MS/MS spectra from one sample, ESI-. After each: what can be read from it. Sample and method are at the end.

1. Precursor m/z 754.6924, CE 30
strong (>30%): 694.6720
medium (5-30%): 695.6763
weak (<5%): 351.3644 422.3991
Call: Lipid Cer 44:0;O3 (C44H89NO4, [M+CH3COO]-); chains and positions are not fixed. RT 19.8 min.
Peaks: 694.6720 = C44H88NO4- (loss of C2H4O2)

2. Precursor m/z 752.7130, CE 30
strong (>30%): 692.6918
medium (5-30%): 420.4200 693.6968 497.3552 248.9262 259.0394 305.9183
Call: Likely formula C45H91NO3 ([M+CH3COO]-, ion C47H94NO5-). Class: Sphingolipids. RT 20.3 min.
Peaks: 420.4200 = C28H54NO-; 692.6918 = C45H90NO3- (loss of C2H4O2)

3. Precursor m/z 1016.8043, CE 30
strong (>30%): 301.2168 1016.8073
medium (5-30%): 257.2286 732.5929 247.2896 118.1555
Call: Likely formula C61H112NO8P ([M-H]-, ion C61H111NO8P-). Class: Glycerophospholipids. RT 19.9 min.
Peaks: 301.2168 = C20H29O2-; 732.5929 = C41H83NO7P-; 1016.8073 = precursor

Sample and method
MS platform: Thermo Orbitrap ID-X Tribrid
Sample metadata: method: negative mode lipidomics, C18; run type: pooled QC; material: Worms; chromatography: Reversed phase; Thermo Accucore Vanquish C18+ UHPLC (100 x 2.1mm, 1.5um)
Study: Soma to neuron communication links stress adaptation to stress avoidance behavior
